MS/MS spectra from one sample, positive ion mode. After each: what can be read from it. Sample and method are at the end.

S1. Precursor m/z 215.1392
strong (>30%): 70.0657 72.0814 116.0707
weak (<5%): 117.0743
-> [M+H]+, C10H18N2O3, CC(C)C(N)C(=O)N1CCCC1C(=O)O, Valylproline [level 2]. Belongs to Organic acids and derivatives > Carboxylic acids and derivatives. RT = 30 s.
Peak formulas, by exact mass: 70.0657 C4H8N+ pyrrolinium (proline/pyrrolidine immonium) | 72.0814 C4H10N+ valine immonium | 116.0707 C5H10NO2+ (C5H9NO lost)

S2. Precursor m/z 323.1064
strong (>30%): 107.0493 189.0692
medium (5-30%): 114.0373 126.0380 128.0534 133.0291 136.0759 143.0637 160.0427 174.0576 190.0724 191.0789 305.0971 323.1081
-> Composition C15H19N2O4S+; not identified further. RT = 31 s.
Peak formulas, by exact mass: 107.0493 C7H7O+ | 114.0373 C5H8NS+ | 126.0380 C6H8NS+ (C9H11NO4 lost) | 128.0534 C6H10NS+ (C9H9NO4 lost) | 133.0291 C8H5O2+ (C7H14N2O2S lost) | 136.0759 C8H10NO+ (C7H9NO3S lost) | 143.0637 C6H11N2S+ (C9H8O4 lost) | 160.0427 C6H10NO2S+ (C9H9NO2 lost) | 174.0576 C7H12NO2S+ (C8H7NO2 lost) | 189.0692 C7H13N2O2S+ (C8H6O2 lost) | 305.0971 C15H17N2O3S+ (H2O lost) | 323.1081 C15H19N2O4S+ (precursor)

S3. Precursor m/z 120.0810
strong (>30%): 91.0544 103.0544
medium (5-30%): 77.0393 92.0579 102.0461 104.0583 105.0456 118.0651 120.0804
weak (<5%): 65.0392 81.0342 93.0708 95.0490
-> Composition C8H10N+; not identified further. RT = 34 s.
Peak formulas, by exact mass: 77.0393 C6H5+ (C2H5N lost) | 91.0544 C7H7+ (CH3N lost) | 102.0461 C8H6+• | 103.0544 C8H7+ (NH3 lost) | 120.0804 C8H10N+ (precursor)

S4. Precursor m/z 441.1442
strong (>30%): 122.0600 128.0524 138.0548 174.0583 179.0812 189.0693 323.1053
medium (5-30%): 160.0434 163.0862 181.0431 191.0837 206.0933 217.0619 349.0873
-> Ion C18H25N4O7S+, likely [M+H]+ of C18H24N4O7S; structure open. Likely class: Carboxylic acids and derivatives. RT = 35 s.
Peak formulas, by exact mass: 122.0600 C7H8NO+ | 128.0524 C6H10NS+ | 138.0548 C7H8NO2+ | 160.0434 C6H10NO2S+ | 163.0862 C9H11N2O+ | 174.0583 C7H12NO2S+ | 179.0812 C9H11N2O2+ | 181.0431 C8H9N2OS+ | 206.0933 C10H12N3O2+ | 217.0619 C11H9N2O3+

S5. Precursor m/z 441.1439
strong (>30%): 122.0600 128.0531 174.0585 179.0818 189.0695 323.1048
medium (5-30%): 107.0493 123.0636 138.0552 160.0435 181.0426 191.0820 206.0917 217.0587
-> Ion C18H25N4O7S+, likely [M+H]+ of C18H24N4O7S; structure open. Likely class: Carboxylic acids and derivatives. RT = 36 s.
Peak formulas, by exact mass: 107.0493 C7H7O+ | 122.0600 C7H8NO+ | 128.0531 C6H10NS+ | 138.0552 C7H8NO2+ | 160.0435 C6H10NO2S+ | 174.0585 C7H12NO2S+ | 179.0818 C9H11N2O2+ | 181.0426 C8H9N2OS+ | 191.0820 C10H11N2O2+ | 217.0587 C8H11NO6+•

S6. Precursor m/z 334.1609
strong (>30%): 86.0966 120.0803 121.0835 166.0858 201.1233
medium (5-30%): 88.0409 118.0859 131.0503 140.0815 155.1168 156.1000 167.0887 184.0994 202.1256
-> Ion C13H24N3O7+, likely [M+H]+ of C13H23N3O7; structure open. RT = 38 s.
Structure candidates for C13H23N3O7 [M+H]+, most likely first: Asp-Leu-Ser, CC(C)CC(NC(=O)C(N)CC(=O)O)C(=O)NC(CO)C(=O)O 0.07 | Asp-Ile-Ser, CCC(C)C(NC(=O)C(N)CC(=O)O)C(=O)NC(CO)C(=O)O 0.03 | not listed 0.90
Peak formulas, by exact mass: 86.0966 C5H12N+ | 118.0859 C5H12NO2+ | 120.0803 C8H10N+ | 131.0503 C9H7O+ | 140.0815 C6H10N3O+ (C7H14O6 lost) | 166.0858 C9H12NO2+ (C4H12N2O5 lost) | 184.0994 C12H12N2+• | 201.1233 C9H17N2O3+ (C4H7NO4 lost)

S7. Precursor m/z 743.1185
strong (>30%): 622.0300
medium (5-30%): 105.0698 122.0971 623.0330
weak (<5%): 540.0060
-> Level 4: C22H24F2N8O19 | [M+H]+. RT = 53 s.
Peak formulas, by exact mass: 105.0698 C8H9+

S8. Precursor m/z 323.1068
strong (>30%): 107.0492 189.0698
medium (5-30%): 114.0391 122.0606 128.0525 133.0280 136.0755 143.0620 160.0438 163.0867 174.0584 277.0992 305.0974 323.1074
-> Ion C15H19N2O4S+, likely [M+H]+ of C15H18N2O4S; structure open. RT = 61 s.
Peak formulas, by exact mass: 107.0492 C7H7O+ | 122.0606 C7H8NO+ | 128.0525 C6H10NS+ (C9H9NO4 lost) | 133.0280 C8H5O2+ (C7H14N2O2S lost) | 136.0755 C8H10NO+ (C7H9NO3S lost) | 160.0438 C6H10NO2S+ (C9H9NO2 lost) | 163.0867 C9H11N2O+ (C6H8O3S lost) | 174.0584 C7H12NO2S+ (C8H7NO2 lost) | 189.0698 C7H13N2O2S+ (C8H6O2 lost) | 323.1074 C15H19N2O4S+ (precursor)

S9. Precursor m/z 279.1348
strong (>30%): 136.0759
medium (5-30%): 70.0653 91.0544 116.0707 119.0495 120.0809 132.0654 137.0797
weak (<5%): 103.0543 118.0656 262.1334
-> Formula C14H18N2O4, ion [M+H]+. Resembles tyrosyl-proline (C(N)(Cc1ccc(O)cc1)C(=O)N1CCCC1C(=O)O) but not peak for peak; possibly an isomer. Class: Organic acids and derivatives > Carboxylic acids and derivatives. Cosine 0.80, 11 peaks. RT = 64 s.
Peak formulas, by exact mass: 70.0653 C4H8N+ | 91.0544 C7H7+ (C7H12N2O4 lost) | 116.0707 C5H10NO2+ (C9H9NO2 lost) | 119.0495 C8H7O+ (C6H12N2O3 lost) | 120.0809 C8H10N+ (C6H9NO4 lost) | 132.0654 C5H10NO3+ (C9H9NO lost) | 136.0759 C8H10NO+ (C6H9NO3 lost)

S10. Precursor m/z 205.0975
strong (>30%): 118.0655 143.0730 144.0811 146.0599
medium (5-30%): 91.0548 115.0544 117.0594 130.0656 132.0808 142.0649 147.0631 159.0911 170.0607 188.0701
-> Tryptophan, C11H12N2O2, [M+H]+, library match (level 2). SMILES NC(Cc1c[nH]c2ccccc12)C(=O)O. Class: Indoles and derivatives. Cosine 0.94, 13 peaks. RT = 77 s.
Peak formulas, by exact mass: 91.0548 C7H7+ (C4H6N2O2 lost) | 115.0544 C9H7+ (C2H6N2O2 lost) | 118.0655 C8H8N+ (C3H5NO2 lost) | 130.0656 C9H8N+ indolylmethyl (quinolinium) | 132.0808 C9H10N+ (C2H3NO2 lost) | 142.0649 C10H8N+ (CH5NO2 lost) | 143.0730 C10H9N+• | 144.0811 C10H10N+ (CH3NO2 lost) | 146.0599 C9H8NO+ (C2H5NO lost) | 159.0911 C10H11N2+ tryptophan immonium | 170.0607 C11H8NO+ (H2O + NH3 lost) | 188.0701 C11H10NO2+ (NH3 lost)

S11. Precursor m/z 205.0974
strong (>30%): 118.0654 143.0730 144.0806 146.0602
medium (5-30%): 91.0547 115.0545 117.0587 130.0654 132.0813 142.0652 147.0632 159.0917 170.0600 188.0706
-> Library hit: Tryptophan; C11H12N2O2; [M+H]+; NC(Cc1c[nH]c2ccccc12)C(=O)O. (Organoheterocyclic compounds > Indoles and derivatives). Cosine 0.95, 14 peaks. RT = 79 s.
Peak formulas, by exact mass: 91.0547 C7H7+ (C4H6N2O2 lost) | 115.0545 C9H7+ (C2H6N2O2 lost) | 118.0654 C8H8N+ (C3H5NO2 lost) | 130.0654 C9H8N+ indolylmethyl (quinolinium) | 132.0813 C9H10N+ (C2H3NO2 lost) | 142.0652 C10H8N+ (CH5NO2 lost) | 143.0730 C10H9N+• | 144.0806 C10H10N+ (CH3NO2 lost) | 146.0602 C9H8NO+ (C2H5NO lost) | 159.0917 C10H11N2+ tryptophan immonium | 170.0600 C11H8NO+ (H2O + NH3 lost) | 188.0706 C11H10NO2+ (NH3 lost)

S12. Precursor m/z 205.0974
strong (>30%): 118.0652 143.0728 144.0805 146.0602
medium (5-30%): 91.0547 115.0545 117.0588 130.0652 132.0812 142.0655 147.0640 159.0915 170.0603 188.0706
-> Putatively Tryptophan (C11H12N2O2, [M+H]+): NC(Cc1c[nH]c2ccccc12)C(=O)O. (Organoheterocyclic compounds / Indoles and derivatives). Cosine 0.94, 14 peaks. RT = 82 s.
Peak formulas, by exact mass: 91.0547 C7H7+ (C4H6N2O2 lost) | 115.0545 C9H7+ (C2H6N2O2 lost) | 118.0652 C8H8N+ (C3H5NO2 lost) | 130.0652 C9H8N+ indolylmethyl (quinolinium) | 132.0812 C9H10N+ (C2H3NO2 lost) | 142.0655 C10H8N+ (CH5NO2 lost) | 143.0728 C10H9N+• | 144.0805 C10H10N+ (CH3NO2 lost) | 146.0602 C9H8NO+ (C2H5NO lost) | 159.0915 C10H11N2+ tryptophan immonium | 170.0603 C11H8NO+ (H2O + NH3 lost) | 188.0706 C11H10NO2+ (NH3 lost)

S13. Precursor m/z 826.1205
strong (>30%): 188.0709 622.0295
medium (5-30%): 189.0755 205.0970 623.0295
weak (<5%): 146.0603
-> No annotation. RT = 85 s

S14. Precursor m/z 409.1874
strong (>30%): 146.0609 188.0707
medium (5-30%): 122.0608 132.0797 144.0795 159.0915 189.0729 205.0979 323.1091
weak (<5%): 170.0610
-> Composition C22H25N4O4+; not identified further. Likely class: Indoles and derivatives. RT = 86 s.
Structure candidates for C11H12N2O2 [2M+H]+, most likely first: Tryptophan, NC(Cc1c[nH]c2ccccc12)C(=O)O 0.30 | not listed 0.70
Peak formulas, by exact mass: 122.0608 C7H8NO+ | 146.0609 C9H8NO+ | 159.0915 C10H11N2+ | 170.0610 C11H8NO+ | 188.0707 C11H10NO2+ | 205.0979 C11H13N2O2+

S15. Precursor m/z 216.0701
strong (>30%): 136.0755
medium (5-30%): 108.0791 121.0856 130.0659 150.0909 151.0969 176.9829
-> Ion C9H14NO3S+, likely [M+H]+ of C9H13NO3S; structure open. Likely class: Pyridines and derivatives. RT = 89 s.
Structure candidates for C9H13NO3S [M+H]+, most likely first: (4-methoxy-3,5-dimethyl-2-pyridinyl)methanesulfinic acid, COc1c(C)cnc(CS(=O)O)c1C 0.13 | not listed 0.87
Peak formulas, by exact mass: 130.0659 C9H8N+ (H6O3S lost) | 136.0755 C8H10NO+ (CH4O2S lost) | 150.0909 C9H12NO+ (H2O2S lost)

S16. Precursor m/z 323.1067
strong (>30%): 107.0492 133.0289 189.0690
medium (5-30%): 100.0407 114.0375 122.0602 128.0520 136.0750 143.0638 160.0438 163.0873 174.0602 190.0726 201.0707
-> Ion C15H19N2O4S+, likely [M+H]+ of C15H18N2O4S; structure open. RT = 93 s.
Peak formulas, by exact mass: 107.0492 C7H7O+ | 114.0375 C5H8NS+ | 122.0602 C7H8NO+ | 133.0289 C8H5O2+ (C7H14N2O2S lost) | 136.0750 C8H10NO+ (C7H9NO3S lost) | 143.0638 C6H11N2S+ (C9H8O4 lost) | 160.0438 C6H10NO2S+ (C9H9NO2 lost) | 163.0873 C9H11N2O+ (C6H8O3S lost) | 189.0690 C7H13N2O2S+ (C8H6O2 lost)

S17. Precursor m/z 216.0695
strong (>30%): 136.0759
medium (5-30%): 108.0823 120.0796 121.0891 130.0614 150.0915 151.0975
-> Ion C9H14NO3S+, likely [M+H]+ of C9H13NO3S; structure open. Likely class: Pyridines and derivatives. RT = 94 s.
Structure candidates for C9H13NO3S [M+H]+, most likely first: (4-methoxy-3,5-dimethyl-2-pyridinyl)methanesulfinic acid, COc1c(C)cnc(CS(=O)O)c1C 0.13 | not listed 0.87
Peak formulas, by exact mass: 121.0891 C8H11N+• | 136.0759 C8H10NO+ (CH4O2S lost) | 150.0915 C9H12NO+ (H2O2S lost)

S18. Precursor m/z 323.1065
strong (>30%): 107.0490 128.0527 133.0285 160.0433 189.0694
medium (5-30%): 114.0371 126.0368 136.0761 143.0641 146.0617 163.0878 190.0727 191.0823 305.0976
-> Ion C15H19N2O4S+, likely [M+H]+ of C15H18N2O4S; structure open. RT = 95 s.
Peak formulas, by exact mass: 107.0490 C7H7O+ | 114.0371 C5H8NS+ | 126.0368 C6H8NS+ (C9H11NO4 lost) | 128.0527 C6H10NS+ (C9H9NO4 lost) | 133.0285 C8H5O2+ (C7H14N2O2S lost) | 136.0761 C8H10NO+ (C7H9NO3S lost) | 143.0641 C6H11N2S+ (C9H8O4 lost) | 160.0433 C6H10NO2S+ (C9H9NO2 lost) | 163.0878 C9H11N2O+ (C6H8O3S lost) | 189.0694 C7H13N2O2S+ (C8H6O2 lost) | 191.0823 C10H11N2O2+ (C5H8O2S lost)

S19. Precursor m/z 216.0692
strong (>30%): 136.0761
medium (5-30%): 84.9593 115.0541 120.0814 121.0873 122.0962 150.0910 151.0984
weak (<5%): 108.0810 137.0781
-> Ion C9H14NO3S+, likely [M+H]+ of C9H13NO3S; structure open. Likely class: Pyridines and derivatives. RT = 95 s.
Structure candidates for C9H13NO3S [M+H]+, most likely first: (4-methoxy-3,5-dimethyl-2-pyridinyl)methanesulfinic acid, COc1c(C)cnc(CS(=O)O)c1C 0.13 | not listed 0.87
Peak formulas, by exact mass: 108.0810 C7H10N+ (C2H4O3S lost) | 115.0541 C9H7+ (H7NO3S lost) | 120.0814 C8H10N+ (CH4O3S lost) | 122.0962 C8H12N+ (CH2O3S lost) | 136.0761 C8H10NO+ (CH4O2S lost) | 150.0910 C9H12NO+ (H2O2S lost)

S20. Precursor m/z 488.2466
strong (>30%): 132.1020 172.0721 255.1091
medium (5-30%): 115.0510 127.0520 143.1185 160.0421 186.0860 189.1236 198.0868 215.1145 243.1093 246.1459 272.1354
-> Ion C19H34N7O8+, likely [M+H]+ of C19H33N7O8; structure open. Likely class: Polypeptides. RT = 132 s.
Peak formulas, by exact mass: 115.0510 C4H7N2O2+ | 132.1020 C6H14NO2+ | 143.1185 C7H15N2O+ | 172.0721 C6H10N3O3+ | 189.1236 C8H17N2O3+ | 198.0868 C8H12N3O3+ | 215.1145 C8H15N4O3+ | 243.1093 C9H15N4O4+ | 255.1091 C10H15N4O4+

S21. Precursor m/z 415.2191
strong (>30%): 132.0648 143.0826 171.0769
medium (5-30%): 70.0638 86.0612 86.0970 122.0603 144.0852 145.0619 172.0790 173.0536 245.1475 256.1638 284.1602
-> Ion C18H31N4O7+, likely [M+H]+ of C18H30N4O7; structure open. Likely class: Carboxylic acids and derivatives. RT = 132 s.
Structure candidates for C18H30N4O7 [M+H]+, most likely first: CC(C)CC(NC(=O)CNC(=O)C1CC(O)CN1)C(=O)N1CC(O)CC1C(=O)O (in silico) 0.07 | CC(=O)NC(C)C(=O)NCC(=O)NC(CC(C)C)C(=O)N1CC(O)CC1C(=O)O (in silico) 0.03 | not listed 0.90
Peak formulas, by exact mass: 86.0970 C5H12N+ | 122.0603 C7H8NO+ | 143.0826 C6H11N2O2+ | 145.0619 C5H9N2O3+ | 171.0769 C7H11N2O3+ | 284.1602 C13H22N3O4+ (C5H9NO3 lost)

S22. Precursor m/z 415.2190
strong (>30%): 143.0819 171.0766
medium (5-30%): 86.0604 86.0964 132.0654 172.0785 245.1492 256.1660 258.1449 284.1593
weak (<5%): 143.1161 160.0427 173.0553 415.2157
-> Ion C18H31N4O7+, likely [M+H]+ of C18H30N4O7; structure open. Likely class: Carboxylic acids and derivatives. RT = 134 s.
Structure candidates for C18H30N4O7 [M+H]+, most likely first: CC(C)CC(NC(=O)CNC(=O)C1CC(O)CN1)C(=O)N1CC(O)CC1C(=O)O (in silico) 0.07 | CC(=O)NC(C)C(=O)NCC(=O)NC(CC(C)C)C(=O)N1CC(O)CC1C(=O)O (in silico) 0.03 | not listed 0.90
Peak formulas, by exact mass: 86.0604 C4H8NO+ | 86.0964 C5H12N+ | 132.0654 C5H10NO3+ | 143.0819 C6H11N2O2+ | 171.0766 C7H11N2O3+ | 173.0553 C6H9N2O4+ | 245.1492 C11H21N2O4+ (C7H10N2O3 lost) | 256.1660 C12H22N3O3+ (C6H9NO4 lost) | 258.1449 C11H20N3O4+ (C7H11NO3 lost) | 415.2157 C18H31N4O7+ (precursor)

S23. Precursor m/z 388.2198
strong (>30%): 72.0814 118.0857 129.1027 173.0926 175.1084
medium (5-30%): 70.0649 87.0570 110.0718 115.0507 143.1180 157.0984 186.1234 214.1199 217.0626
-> Ion C16H30N5O6+, likely [M+H]+ of C16H29N5O6; structure open. Likely class: Polypeptides. RT = 149 s.
Peak formulas, by exact mass: 70.0649 C4H8N+ | 72.0814 C4H10N+ | 110.0718 C5H8N3+ | 115.0507 C4H7N2O2+ | 118.0857 C5H12NO2+ | 129.1027 C6H13N2O+ | 143.1180 C7H15N2O+ | 173.0926 C7H13N2O3+ | 175.1084 C7H15N2O3+ | 186.1234 C8H16N3O2+ | 214.1199 C9H16N3O3+ (C7H14N2O3 lost)

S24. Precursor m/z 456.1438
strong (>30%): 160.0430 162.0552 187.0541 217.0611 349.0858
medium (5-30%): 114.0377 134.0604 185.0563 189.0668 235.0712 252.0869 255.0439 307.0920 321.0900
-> Ion formula probably C19H26N3O8S+. RT = 179 s.
Peak formulas, by exact mass: 114.0377 C5H8NS+ | 134.0604 C8H8NO+ | 160.0430 C6H10NO2S+ | 162.0552 C9H8NO2+ | 185.0563 C7H9N2O4+ | 189.0668 C10H9N2O2+ | 217.0611 C11H9N2O3+ | 235.0712 C11H11N2O4+ | 252.0869 C12H14NO5+ | 255.0439 C10H11N2O4S+ | 307.0920 C14H15N2O6+ (C5H11NO2S lost) | 321.0900 C15H17N2O4S+ (C4H9NO4 lost) | 349.0858 C16H17N2O5S+ (C3H9NO3 lost)

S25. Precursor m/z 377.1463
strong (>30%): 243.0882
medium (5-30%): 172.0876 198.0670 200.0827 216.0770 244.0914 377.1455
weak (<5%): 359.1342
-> Riboflavin, C17H20N4O6, [M+H]+, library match (level 2). SMILES c1(C)cc2c(cc1C)nc1c(=O)[nH]c(=O)nc-1n2CC(O)C(O)C(O)CO. (Organoheterocyclic compounds / Pteridines and derivatives). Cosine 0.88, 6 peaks. RT = 181 s.
Peak formulas, by exact mass: 172.0876 C10H10N3+ | 198.0670 C11H8N3O+ (C6H13NO5 lost) | 200.0827 C11H10N3O+ (C6H11NO5 lost) | 243.0882 C12H11N4O2+ (C5H10O4 lost) | 359.1342 C17H19N4O5+ (H2O lost) | 377.1455 C17H21N4O6+ (precursor)

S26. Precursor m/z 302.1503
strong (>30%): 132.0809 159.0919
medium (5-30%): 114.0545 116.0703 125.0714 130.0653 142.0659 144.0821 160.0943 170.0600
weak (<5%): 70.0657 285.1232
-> Level 3: C16H19N3O3 | [M+H]+ | trp-pro or isomer | NC(Cc1c[nH]c2ccccc12)C(=O)N1CCCC1C(=O)O. Compound class: Organic acids and derivatives / Carboxylic acids and derivatives. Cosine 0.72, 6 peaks. RT = 183 s.
Peak formulas, by exact mass: 132.0809 C9H10N+ (C7H10N2O3 lost) | 159.0919 C10H11N2+ (C6H9NO3 lost) | 170.0600 C11H8NO+ (C5H12N2O2 lost) | 285.1232 C16H17N2O3+ (NH3 lost)

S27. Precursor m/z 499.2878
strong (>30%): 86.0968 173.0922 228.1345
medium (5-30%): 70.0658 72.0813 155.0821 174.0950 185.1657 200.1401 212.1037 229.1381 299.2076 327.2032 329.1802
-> Ion C22H39N6O7+, likely [M+H]+ of C22H38N6O7; structure open. Likely class: Polypeptides. RT = 184 s.
Peak formulas, by exact mass: 70.0658 C4H8N+ | 72.0813 C4H10N+ | 86.0968 C5H12N+ | 155.0821 C7H11N2O2+ | 173.0922 C7H13N2O3+ | 185.1657 C10H21N2O+ | 200.1401 C9H18N3O2+ | 212.1037 C9H14N3O3+ | 228.1345 C10H18N3O3+ | 299.2076 C14H27N4O3+ | 327.2032 C15H27N4O4+ (C7H12N2O3 lost)

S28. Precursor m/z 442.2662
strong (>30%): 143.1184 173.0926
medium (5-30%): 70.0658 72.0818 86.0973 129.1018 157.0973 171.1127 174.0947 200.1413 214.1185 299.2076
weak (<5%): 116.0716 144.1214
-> Ion C20H36N5O6+, likely [M+H]+ of C20H35N5O6; structure open. Likely class: Polypeptides. RT = 185 s.
Peak formulas, by exact mass: 70.0658 C4H8N+ | 72.0818 C4H10N+ | 86.0973 C5H12N+ | 116.0716 C5H10NO2+ | 129.1018 C6H13N2O+ | 143.1184 C7H15N2O+ | 157.0973 C7H13N2O2+ | 171.1127 C8H15N2O2+ | 173.0926 C7H13N2O3+ | 214.1185 C9H16N3O3+ | 299.2076 C14H27N4O3+ (C6H9NO3 lost)

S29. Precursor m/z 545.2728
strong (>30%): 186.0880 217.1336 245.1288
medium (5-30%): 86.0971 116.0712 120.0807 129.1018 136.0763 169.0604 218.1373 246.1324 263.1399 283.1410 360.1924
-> Ion C26H37N6O7+, likely [M+H]+ of C26H36N6O7; structure open. Likely class: Polypeptides. RT = 192 s.
Structure candidates for C26H36N6O7 [M+H]+, most likely first: NCC(=O)NC(CCC(N)=O)C(=O)N1CCCC1C(=O)NC(Cc1ccccc1)C(=O)N1CCCC1C(=O)O (in silico) 0.23 | not listed 0.77
Peak formulas, by exact mass: 86.0971 C5H12N+ | 116.0712 C5H10NO2+ | 120.0807 C8H10N+ | 129.1018 C6H13N2O+ | 136.0763 C8H10NO+ | 169.0604 C7H9N2O3+ | 186.0880 C7H12N3O3+ | 217.1336 C13H17N2O+ | 245.1288 C14H17N2O2+ | 263.1399 C14H19N2O3+ | 283.1410 C12H19N4O4+ | 360.1924 C19H26N3O4+ (C7H11N3O3 lost)

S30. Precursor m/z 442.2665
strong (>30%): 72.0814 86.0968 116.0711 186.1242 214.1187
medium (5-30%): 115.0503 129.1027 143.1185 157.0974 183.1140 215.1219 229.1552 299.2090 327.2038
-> Ion C20H36N5O6+, likely [M+H]+ of C20H35N5O6; structure open. Likely class: Polypeptides. RT = 193 s.
Peak formulas, by exact mass: 72.0814 C4H10N+ | 86.0968 C5H12N+ | 115.0503 C4H7N2O2+ | 116.0711 C5H10NO2+ | 129.1027 C6H13N2O+ | 143.1185 C7H15N2O+ | 157.0974 C7H13N2O2+ | 183.1140 C9H15N2O2+ | 186.1242 C8H16N3O2+ | 214.1187 C9H16N3O3+ | 229.1552 C11H21N2O3+ | 299.2090 C14H27N4O3+ (C6H9NO3 lost) | 327.2038 C15H27N4O4+ (C5H9NO2 lost)

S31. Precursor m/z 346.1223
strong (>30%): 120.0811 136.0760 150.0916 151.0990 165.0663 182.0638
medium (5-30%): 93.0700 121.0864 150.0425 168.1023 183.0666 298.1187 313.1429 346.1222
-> Composition C17H20N3O3S+; not identified further. Likely class: Benzimidazoles. RT = 197 s.
Peak formulas, by exact mass: 93.0700 C7H9+ | 120.0811 C8H10N+ | 136.0760 C8H10NO+ | 150.0425 C7H6N2O2+• | 150.0916 C9H12NO+ (C8H8N2O2S lost) | 151.0990 C9H13NO+• | 165.0663 C8H9N2O2+ (C9H11NOS lost) | 168.1023 C9H14NO2+ (C8H6N2OS lost) | 182.0638 C9H12NOS+ (C8H8N2O2 lost) | 298.1187 C16H16N3O3+ (CH4S lost) | 313.1429 C17H19N3O3+• | 346.1222 C17H20N3O3S+ (precursor)

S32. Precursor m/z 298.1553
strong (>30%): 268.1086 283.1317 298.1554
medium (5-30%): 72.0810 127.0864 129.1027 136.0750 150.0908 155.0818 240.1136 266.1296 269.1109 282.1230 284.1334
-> Ion C17H20N3O2+, likely [M+H]+ of C17H19N3O2; structure open. RT = 209 s.
Structure candidates for C17H19N3O2 [M+H]+, most likely first: COc1ccc2nc(Cc3ncc(C)c(OC)c3C)[nH]c2c1 0.52 | C=C1C(C)=C(OC)C(C)=CN1c1nc2ccc(OC)cc2[nH]1 0.16 | COc1ccc2c(c1)=NC(C)(c1ncc(C)c(OC)c1C)N=2 0.04 | not listed 0.28
Peak formulas, by exact mass: 72.0810 C4H10N+ | 127.0864 C6H11N2O+ (C11H9NO lost) | 129.1027 C6H13N2O+ (C11H7NO lost) | 136.0750 C8H10NO+ (C9H10N2O lost) | 150.0908 C9H12NO+ (C8H8N2O lost) | 155.0818 C7H11N2O2+ (C10H9N lost) | 240.1136 C14H14N3O+ (C3H6O lost) | 266.1296 C16H16N3O+ (CH4O lost) | 268.1086 C15H14N3O2+ (C2H6 lost) | 283.1317 C16H17N3O2+• | 298.1554 C17H20N3O2+ (precursor)

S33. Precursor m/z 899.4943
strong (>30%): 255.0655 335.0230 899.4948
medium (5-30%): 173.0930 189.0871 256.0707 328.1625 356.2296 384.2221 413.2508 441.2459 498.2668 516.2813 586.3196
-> Unassigned. RT = 212 s

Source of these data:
Source: Acinonyx jubatus
MS platform: maXis
Preparation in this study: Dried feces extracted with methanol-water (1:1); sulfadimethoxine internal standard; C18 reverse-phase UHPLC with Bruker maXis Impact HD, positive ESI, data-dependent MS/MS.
Treatment: original diet (Special Beef)
Method: C18 positive ESI maXis
Material: feces
Health: healthy
Project: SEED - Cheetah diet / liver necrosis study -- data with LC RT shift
